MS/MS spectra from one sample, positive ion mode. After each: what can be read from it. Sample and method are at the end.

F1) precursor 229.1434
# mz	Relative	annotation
67.0545	7	C5H7+
81.0700	25	C6H9+
91.0542	13	C7H7+
93.0699	5	C7H9+
97.0648	7	C6H9O+
105.0699	19	C8H9+
107.0855	7	C8H11+
119.0855	16	C9H11+
121.1011	13	C9H13+
123.1167	23	C9H15+
133.1011	8	C10H13+ (C2H8O4 lost)
147.1168	100	C11H15+ (CH6O4 lost)
148.1201	5
157.1012	20	C12H13+ (H8O4 lost)
165.1274	45	C11H17O+ (CH2O2 + H2O lost)
175.1117	25	C12H15O+ (3 H2O lost)
193.1222	11	C12H17O2+ (2 H2O lost)
229.1434	76	precursor
What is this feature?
C12H20O4, seen as [M+H]+: FA 12:2;O2. (fatty acid). Eluted at 3.3 min.

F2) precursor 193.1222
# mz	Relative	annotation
67.0546	16	C5H7+
79.0544	16	C6H7+
81.0700	17	C6H9+
91.0542	31	C7H7+
93.0699	18	C7H9+
97.0648	19	C6H9O+ (C6H8O lost)
105.0699	28	C8H9+ (C4H8O2 lost)
107.0855	12	C8H11+ (C4H6O2 lost)
109.0648	19	C7H9O+ (C5H8O lost)
119.0855	34	C9H11+ (C3H6O2 lost)
129.0699	12	C10H9+ (C2H8O2 lost)
131.0856	10	C10H11+ (C2H6O2 lost)
133.1011	36	C10H13+ (C2H4O2 lost)
147.1168	100	C11H15+ (CH2O2 lost)
149.0961	16	C10H13O+ (C2H4O lost)
157.1012	50	C12H13+ (2 H2O lost)
175.1117	72	C12H15O+ (H2O lost)
193.1223	55	precursor
What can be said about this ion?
The ion is C12H17O2+. Estimated probability 1.00. Eluted at 3.3 min.

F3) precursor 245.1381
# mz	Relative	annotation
79.0543	9	C6H7+
81.0700	19	C6H9+
107.0854	21	C8H11+
111.0440	11	C6H7O2+
121.1011	98	C9H13+
127.0389	12	C6H7O3+
129.0545	28	C6H9O3+
131.0854	23	C10H11+
145.1011	16	C11H13+
149.0961	60	C10H13O+ (C2H8O4 lost)
163.1116	18	C11H15O+ (CH6O4 lost)
167.1066	100	C10H15O2+ (C2H6O3 lost)
170.0599	13
173.0959	13	C12H13O+ (H8O4 lost)
185.1171	41	C10H17O3+ (C2H4O2 lost)
191.1065	36	C12H15O2+ (3 H2O lost)
209.1171	61	C12H17O3+ (2 H2O lost)
227.1277	46	C12H19O4+ (H2O lost)
Annotation?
Likely formula C12H20O5 ([M+H]+, ion C12H21O5+). Estimated probability 0.92. Eluted at 3.4 min.
Candidates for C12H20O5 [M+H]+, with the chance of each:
  11% 6-[5-(carboxymethyl)oxolan-2-yl]hexanoic acid, O=C(O)CCCCCC1CCC(CC(=O)O)O1
  89% other

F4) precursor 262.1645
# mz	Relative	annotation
81.0699	7	C6H9+
107.0854	9	C8H11+
111.0439	6	C6H7O2+
121.1011	48	C9H13+
127.0389	8
129.0545	24
131.0854	12	C10H11+
145.1011	9	C11H13+
149.0961	34	C10H13O+
163.1117	10	C11H15O+ (CH9NO4 lost)
167.1066	73	C10H15O2+ (C2H9NO3 lost)
173.0961	8
185.1171	44	C10H17O3+ (C2H7NO2 lost)
191.1065	28	C12H15O2+ (H9NO3 lost)
209.1171	59	C12H17O3+ (2 H2O + NH3 lost)
227.1277	100	C12H19O4+ (H2O + NH3 lost)
228.1311	7
245.1380	7
Annotation?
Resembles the [M+NH4]+ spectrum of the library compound (CCCCCCC(C(=O)O)C(O)CC(=O)O, m/z 250.1649); the precursor differs by +C. (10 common, 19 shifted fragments) Likely C12H20O5, observed as [M+NH4]+. The formula is firmer than the structure. Eluted at 3.4 min.

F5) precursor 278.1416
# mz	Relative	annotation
55.0547	29	C4H7+
69.0701	8	C5H9+
76.0217	13	C2H6NS+
81.0700	6	C6H9+
84.0444	13	C4H6NO+
88.0393	14	C3H6NO2+
95.0856	4	C7H11+
97.1012	57	C7H13+
115.1117	6	C7H15O+
118.0321	12	C4H8NOS+
122.0269	100	C3H8NO2S+
130.0499	58	C5H8NO3+
146.0270	9	C5H8NO2S+
164.0376	35	C5H10NO3S+
173.0993	41	C9H17OS+
201.1120	5	C10H17O4+ (C2H7NS lost)
219.1047	10	C10H19O3S+ (C2H5NO lost)
236.1308	5	C10H22NO3S+ (C2H2O lost)
Which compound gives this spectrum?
Likely formula C12H23NO4S ([M+H]+, ion C12H24NO4S+). Class: Carboxylic acids and derivatives. Estimated probability 0.99. Eluted at 3.4 min.

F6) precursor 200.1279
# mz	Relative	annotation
55.0547	47	C4H7+
67.0545	9	C5H7+
69.0338	6	C4H5O+
69.0701	10	C5H9+
76.0395	100	C2H6NO2+
79.0543	5	C6H7+
81.0700	8	C6H9+
83.0856	25	C6H11+
95.0855	6	C7H11+
97.1011	87	C7H13+
98.1045	3
107.0854	9	C8H11+ (C2H7NO3 lost)
112.1120	18
125.0960	49	C8H13O+ (C2H5NO2 lost)
126.0994	2
154.1226	8	C9H16NO+ (CH2O2 lost)
158.1175	6
200.1280	26	precursor
Which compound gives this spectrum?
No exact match. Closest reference: 3-hydroxynonanoyl glycine, CCCCCCC(O)CC(=O)NCC(=O)O ([M+H-H2O]+ 214.1438), shifted by -14.0157 (-CH2). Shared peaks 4, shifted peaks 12. Ion formula C10H18NO3+. The link is tentative. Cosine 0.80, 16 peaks. Eluted at 3.4 min.

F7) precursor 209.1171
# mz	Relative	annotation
67.0545	34	C5H7+
79.0544	33	C6H7+
81.0336	26	C5H5O+
81.0700	42	C6H9+
91.0542	31	C7H7+
93.0699	30	C7H9+
95.0491	33	C6H7O+
107.0490	56	C7H7O+
107.0855	24	C8H11+
109.0648	61	C7H9O+
121.1011	45	C9H13+ (C3H4O3 lost)
131.0855	42	C10H11+ (C2H6O3 lost)
145.1011	89	C11H13+ (CH2O2 + H2O lost)
149.0961	66	C10H13O+ (C2H4O2 lost)
163.1117	74	C11H15O+ (CH2O2 lost)
173.0960	75	C12H13O+ (2 H2O lost)
191.1065	100	C12H15O2+ (H2O lost)
209.1165	84	precursor
Identity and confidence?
The ion is C12H17O3+. Estimated probability 1.00. Eluted at 3.4 min.

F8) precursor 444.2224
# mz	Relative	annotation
85.0284	6	C4H5O2+
127.0752	3
137.0598	2
151.0753	100	C9H11O2+
152.0787	4
175.0752	3
229.1223	3
247.1326	32	C15H19O3+
248.1361	2
265.1430	18	C15H21O4+
Which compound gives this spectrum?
Likely formula C21H30O9 ([M+NH4]+, ion C21H34NO9+). Estimated probability 0.99. Eluted at 3.4 min.
Candidates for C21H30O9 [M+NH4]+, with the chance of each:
  37% gamma-CEHC Glc, Cc1c(OC2OC(CO)C(O)C(O)C2O)cc2c(c1C)OC(C)(CCC(=O)O)CC2
  63% other

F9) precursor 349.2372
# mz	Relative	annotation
81.0700	4	C6H9+
93.0699	4	C7H9+
95.0855	9	C7H11+
107.0855	5	C8H11+
109.1011	5	C8H13+
119.0854	4	C9H11+
121.1011	6	C9H13+
123.1167	4	C9H15+
135.0804	5	C9H11O+
135.1167	6	C10H15+
173.0960	7	C12H13O+
191.1064	6	C12H15O2+
255.1734	4	C18H23O+ (C3H10O3 lost)
273.1843	8	C18H25O2+ (C3H8O2 lost)
295.2046	7	C21H27O+ (3 H2O lost)
313.2155	12	C21H29O2+ (2 H2O lost)
331.2263	21	C21H31O3+ (H2O lost)
349.2374	100	precursor
What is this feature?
Likely formula C21H32O4 ([M+H]+, ion C21H33O4+). Estimated probability 0.84. Eluted at 3.4 min.
Candidates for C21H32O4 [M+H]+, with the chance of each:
  36% CC(O)C1CCC2C3=CC(=O)C4CC(O)C(O)CC4(C)C3CCC21C
  11% CC(O)C1CCC2C3=CC=C4CC(O)(O)C(O)CC4(C)C3CCC21C
  6% 3,17,20-trihydroxy-pregn-5-en-11-one, CC(O)C1(O)CCC2C3CC=C4CC(O)CCC4(C)C3C(=O)CC21C
  5% CC(=O)C1CCC2C3CCC4CC(O)C(O)CC4(C)C3C(=O)CC12C
  42% other

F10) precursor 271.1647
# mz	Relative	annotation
55.0547	6	C4H7+
83.0604	9	C4H7N2+
84.0444	25	C4H6NO+
97.1011	9	C7H13+
101.0709	6	C4H9N2O+
125.0960	8	C8H13O+
129.0657	19	C5H9N2O2+
130.0498	100	C5H8NO3+
131.0534	2
142.1226	10	C8H16NO+
147.0763	17	C5H11N2O3+
254.1381	2
Best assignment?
Likely formula C13H22N2O4 ([M+H]+, ion C13H23N2O4+). Class: Carboxylic acids and derivatives. Estimated probability 0.93. Eluted at 3.4 min.

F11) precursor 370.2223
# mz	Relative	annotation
60.0812	30	C3H10N+
67.0545	6	C5H7+
79.0543	7	C6H7+
85.0285	100	C4H5O2+
91.0542	8	C7H7+
95.0491	10	C6H7O+
97.0647	11	C6H9O+
107.0491	25	C7H7O+
121.1011	8	C9H13+
131.0854	8	C10H11+
144.1018	10	C7H14NO2+
145.1011	34	C11H13+
155.0854	8	C12H11+
163.1116	12	C11H15O+
173.0961	33	C12H13O+
191.1065	55	C12H15O2+
293.1377	7	C16H21O5+ (C3H11NO lost)
370.2224	99	precursor
What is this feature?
Lipid: CAR 12:3;O2 (C19H31NO6, [M+H]+). The places of the oxygens and of any double bond are not determined. Eluted at 3.4 min.

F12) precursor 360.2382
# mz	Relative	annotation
60.0812	20	C3H10N+
69.0701	6	C5H9+
81.0700	6	C6H9+
85.0285	94	C4H5O2+
93.0698	5	C7H9+
95.0855	5	C7H11+
107.0854	5	C8H11+
135.1168	24	C10H15+
144.1019	6	C7H14NO2+
153.1274	50	C10H17O+
171.1380	21	C10H19O2+
185.1172	10	C10H17O3+
199.1328	5	C11H19O3+
217.1434	24	C11H21O4+
255.1588	13	C14H23O4+
257.0696	5
301.1638	16	C15H25O6+ (C3H9N lost)
360.2381	100	precursor
Identity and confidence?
Fragments are those of a acylcarnitine. Mass fits CAR 11:1;O2, C18H33NO6, as [M+H]+. The places of the oxygens and of any double bond are not determined. Eluted at 3.4 min.

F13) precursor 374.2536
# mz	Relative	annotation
60.0812	13	C3H10N+
69.0702	8	C5H9+
71.0494	4	C4H7O+
79.0544	4	C6H7+
81.0700	6	C6H9+
85.0285	18	C4H5O2+
93.0699	9	C7H9+
95.0855	6	C7H11+
97.0648	6	C6H9O+
107.0854	9	C8H11+
109.1012	6	C8H13+
127.1116	5	C8H15O+
135.1168	32	C10H15+
144.1020	5	C7H14NO2+
153.1274	14	C10H17O+
171.1380	10	C10H19O2+
297.1691	11	C16H25O5+ (C3H11NO lost)
374.2538	100	precursor
Best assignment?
acylcarnitine; CAR 12:1;O2; C19H35NO6; [M+H]+. Eluted at 3.5 min.

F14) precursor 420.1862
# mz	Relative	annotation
81.0701	10	C6H9+
85.0285	9	C4H5O2+
95.0491	41	C6H7O+
99.0441	45	C5H7O2+
105.0699	9	C8H9+
109.1012	62	C8H13+
119.0855	12	C9H11+
121.1011	30	C9H13+
127.0753	17	C7H11O2+
135.1170	10	C10H15+
145.1012	21	C11H13+
147.1168	26	C11H15+
163.1117	44	C11H15O+
181.1222	44	C11H17O2+
191.1067	61	C12H15O2+
198.1124	13	C10H16NO3+
209.1172	67	C12H17O3+
227.1279	100	C12H19O4+
Best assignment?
The ion is C18H30NO10+. Estimated probability 1.00. Eluted at 3.5 min.

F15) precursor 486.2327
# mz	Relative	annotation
57.0339	5	C3H5O+
61.0400	21
81.0700	6	C6H9+
85.0285	100	C4H5O2+
93.0698	10	C7H9+
97.0282	5	C5H5O2+
114.0662	12
121.1012	13	C9H13+
144.0807	8	C10H10N+
149.0960	5	C10H13O+
151.0749	11	C9H11O2+
151.1118	7	C10H15O+
169.1227	6	C10H17O2+
251.1274	11	C14H19O4+
309.1091	11
310.1113	6
310.2005	54	C17H28NO4+
486.2333	25	precursor
Identity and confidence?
Likely formula C23H35NO10 ([M+H]+, ion C23H36NO10+). Class: Fatty Acyls. Estimated probability 0.91. Eluted at 3.5 min.

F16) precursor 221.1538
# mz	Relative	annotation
67.0546	27	C5H7+
79.0544	32	C6H7+
81.0700	39	C6H9+
91.0543	30	C7H7+
93.0699	100	C7H9+
95.0855	39	C7H11+
105.0698	22	C8H9+
107.0855	30	C8H11+
117.0699	25	C9H9+
119.0856	55	C9H11+
123.0804	36	C8H11O+ (C6H10O lost)
145.0648	65
146.0682	24
161.1326	39	C12H17+ (C2H4O2 lost)
175.1481	55	C13H19+ (CH2O2 lost)
185.1325	38	C14H17+ (2 H2O lost)
203.1431	69	C14H19O+ (H2O lost)
221.1537	98	precursor
What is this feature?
The ion is C14H21O2+. Estimated probability 1.00. Eluted at 3.5 min.

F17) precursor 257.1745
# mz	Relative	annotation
67.0546	15	C5H7+
79.0544	13	C6H7+
81.0700	30	C6H9+
93.0699	30	C7H9+
95.0855	28	C7H11+
105.0699	13	C8H9+
107.0856	12	C8H11+
119.0855	36	C9H11+
121.1013	15	C9H13+
123.0803	29	C8H11O+
133.1012	16	C10H13+
137.0963	21	C9H13O+
161.1328	19	C12H17+ (C2H8O4 lost)
175.1482	39	C13H19+ (CH6O4 lost)
185.1327	29	C14H17+ (H8O4 lost)
203.1430	40	C14H19O+ (3 H2O lost)
221.1538	100	C14H21O2+ (2 H2O lost)
257.1747	13	precursor
Best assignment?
The ion is C14H25O4+. Class: Fatty Acyls. Estimated probability 1.00. Eluted at 3.5 min.

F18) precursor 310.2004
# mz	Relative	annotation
60.0812	8	C3H10N+
85.0285	100	C4H5O2+
93.0699	30	C7H9+
121.1012	5	C9H13+
144.1019	4
159.0652	4
310.2007	36	precursor
Which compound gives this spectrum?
Fragments are those of a acylcarnitine. Mass fits CAR 10:3, C17H27NO4, as [M+H]+. May be an in-source fragment of F15. Eluted at 3.5 min.

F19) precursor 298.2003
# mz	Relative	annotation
60.0812	8	C3H10N+
61.0401	8
67.0545	3
81.0701	3
85.0285	100	C4H5O2+
93.0698	3
95.0855	4
107.0491	9	C7H7O+
109.1012	17	C8H13+
130.0498	7	C5H8NO3+
133.0647	9	C9H9O+
137.0961	8	C9H13O+
147.0788	4
155.1062	3
157.0497	4	C7H9O4+
239.1278	15	C13H19O4+ (C3H9N lost)
257.0692	3
298.2007	30	precursor
Best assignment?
Level 3: CAR 9:2 | C16H27NO4 | [M+H]+. Double-bond position and branching are not determined. Eluted at 3.5 min.

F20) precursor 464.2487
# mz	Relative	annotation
61.0401	24
71.0494	22	C4H7O+
95.0491	18	C6H7O+
95.0856	19	C7H11+
107.0855	54	C8H11+
109.1012	45	C8H13+
111.0804	45	C7H11O+
119.0855	20	C9H11+
125.0961	48	C8H13O+
135.1168	30	C10H15+
145.1012	38	C11H13+
147.1168	100	C11H15+
153.1274	43	C10H17O+
159.1170	21	C12H15+
189.1638	45	C14H21+
217.1588	60	C15H21O+
235.1693	94	C15H23O2+
253.1796	84	C15H25O3+
Identity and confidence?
Likely formula C21H34O10 ([M+NH4]+, ion C21H38NO10+). Estimated probability 0.97. Eluted at 3.5 min.

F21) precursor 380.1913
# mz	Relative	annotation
67.0546	5	C5H7+
109.1012	63	C8H13+
110.1046	2
127.1118	100	C8H15O+
128.1151	3
133.1011	2
151.1118	2
165.0910	5	C10H13O2+
166.0945	3
169.1223	8	C10H17O2+
187.1329	73	C10H19O3+
188.1368	4
Identity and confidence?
Likely formula C16H26O9 ([M+NH4]+, ion C16H30NO9+). Estimated probability 0.98. Eluted at 3.6 min.

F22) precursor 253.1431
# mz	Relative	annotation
81.0700	5	C6H9+
93.0699	5	C7H9+
105.0699	6	C8H9+
119.0855	4	C9H11+
133.0648	7	C9H9O+
133.1012	7	C10H13+
137.0598	100	C8H9O2+
147.1169	8	C11H15+
157.1013	4	C12H13+ (C2H8O4 lost)
171.1169	12	C13H15+ (CH6O4 lost)
175.1118	7	C12H15O+ (C2H6O3 lost)
189.1275	10	C13H17O+ (CH2O2 + H2O lost)
193.1225	4	C12H17O2+ (C2H4O2 lost)
199.1117	5	C14H15O+ (3 H2O lost)
207.1373	4	C13H19O2+ (CH2O2 lost)
217.1225	30	C14H17O2+ (2 H2O lost)
235.1327	15	C14H19O3+ (H2O lost)
253.1423	9	precursor
Annotation?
The ion is C14H21O4+. Estimated probability 1.00. Eluted at 3.6 min.

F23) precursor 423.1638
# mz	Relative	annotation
81.0701	5	C6H9+
114.0664	5
133.1012	8	C10H13+
141.0182	5	C6H5O4+
151.0754	100	C9H11O2+
151.1115	13	C10H15O+
165.1271	5	C11H17O+
193.1225	11	C12H17O2+
203.1063	5	C13H15O2+
211.1326	7	C12H19O3+
229.1224	11	C15H17O2+
229.1436	14	C12H21O4+
245.1180	5	C15H17O3+
247.1316	50
291.0859	6	C15H15O6+
311.0800	11
363.2166	12
423.1582	6
Which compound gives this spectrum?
The ion is C21H27O9+. Estimated probability 0.98. Eluted at 3.6 min.

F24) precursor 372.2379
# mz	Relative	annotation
60.0812	26	C3H10N+
67.0545	4	C5H7+
81.0700	8	C6H9+
85.0285	73	C4H5O2+
91.0542	8	C7H7+
97.0648	8	C6H9O+
105.0699	6	C8H9+
119.0855	10	C9H11+
133.1012	10	C10H13+
144.1019	9	C7H14NO2+
147.1168	52	C11H15+
157.1013	20	C12H13+
165.1274	14	C11H17O+
175.1118	38	C12H15O+
193.1223	41	C12H17O2+
211.1326	6	C12H19O3+
295.1534	7	C16H23O5+ (C3H11NO lost)
372.2383	100	precursor
Which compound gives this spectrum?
Lipid: CAR 12:2;O2 (C19H33NO6, [M+H]+). Only the carbons, unsaturation and extra oxygens of the chain are known. Eluted at 3.6 min.

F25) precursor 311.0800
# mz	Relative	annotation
85.0285	36
92.0494	20	C6H6N+
93.0697	3
108.0443	36	C6H6NO+
110.0600	3	C6H8NO+
121.1011	3
127.0500	3	C5H7N2O2+
154.0613	3	C6H8N3O2+
155.0687	5
156.0114	66	C6H6NO2S+
156.0768	76	C6H10N3O2+
167.1065	4
173.0582	4
218.0230	12	C6H8N3O4S+ (C6H7N lost)
230.0793	4
245.1032	19	C12H13N4O2+ (H2O2S lost)
251.1280	3
311.0801	100	precursor
What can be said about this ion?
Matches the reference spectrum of Sulfadimethoxine. Formula C12H14N4O4S, ion [M+H]+, structure COc1cc(NS(=O)(=O)c2ccc(N)cc2)nc(OC)n1. Ambiguous: Sulfadoxine (COc1ncnc(NS(=O)(=O)c2ccc(N)cc2)c1OC) fits too. Compound class: Benzene and substituted derivatives. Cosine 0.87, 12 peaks. Eluted at 3.6 min.

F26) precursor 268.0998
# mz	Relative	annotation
56.0500	31	C3H6N+
61.0110	7	C2H5S+
91.0542	67	C7H7+ benzyl/tropylium
102.0550	5	C4H8NO2+
104.0528	100	C4H10NS+
133.0318	36	C5H9O2S+
149.0963	4
150.0584	80	C5H12NO2S+
165.0548	9
174.0913	24	C11H12NO+ (C2H6O2S lost)
189.0906	2
203.1063	4
207.1015	8
211.0600	2
220.0970	42	C12H14NO3+ (CH4S lost)
221.0993	2
222.0947	11	C12H16NOS+ (CH2O2 lost)
231.1015	2
Best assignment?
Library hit: c1(CC(=O)NC(CCSC)C(=O)O)ccccc1; C13H17NO3S; [M+H]+. Isomers are not excluded. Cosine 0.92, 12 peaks. Eluted at 3.6 min.

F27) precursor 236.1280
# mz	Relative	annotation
55.0547	3	C4H7+
72.0810	100	C4H10N+ valine immonium
91.0542	51	C7H7+ benzyl/tropylium
118.0862	43	C5H12NO2+
190.1225	22	C12H16NO+ (CH2O2 lost)
217.1226	3
Identity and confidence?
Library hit: CC(C)C(NC(=O)Cc1ccccc1)C(=O)O; C13H17NO3; [M+H]+. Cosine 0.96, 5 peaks. Eluted at 3.6 min.

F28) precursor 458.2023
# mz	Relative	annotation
127.0753	3
151.0754	100	C9H11O2+
152.0787	4
203.1067	2
229.1223	4
247.1327	32	C15H19O3+
248.1360	2
265.1431	18	C15H21O4+
Which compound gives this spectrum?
Likely formula C21H28O10 ([M+NH4]+, ion C21H32NO10+). Class: Organooxygen compounds. Estimated probability 0.99. Eluted at 3.6 min.
Candidates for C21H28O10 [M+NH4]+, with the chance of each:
  45% gamma-CEHC glucuronide, Cc1c(OC2OC(C(=O)O)C(O)C(O)C2O)cc2c(c1C)OC(C)(CCC(=O)O)CC2
  55% other

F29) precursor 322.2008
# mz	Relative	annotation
60.0812	10	C3H10N+
85.0285	100	C4H5O2+
86.0966	4
91.0542	7	C7H7+
120.0810	4	C8H10N+
128.1069	5	C7H14NO+
133.1011	4
143.0859	2
144.1020	3
161.0962	21	C11H13O+
165.0911	37	C10H13O2+
166.0967	6
263.1274	12	C15H19O4+ (C3H9N lost)
322.2011	35	precursor
Identity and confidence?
The ion is C18H28NO4+. Class: Fatty Acyls. Estimated probability 1.00. Eluted at 3.6 min.

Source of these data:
Sample origin: Homo sapiens
Instrument: Q Exactive
Method: C18 RP-UHPLC, positive mode, Q Exactive
Material: urine
Data set: IIN - Seed Urine Data
MassIVE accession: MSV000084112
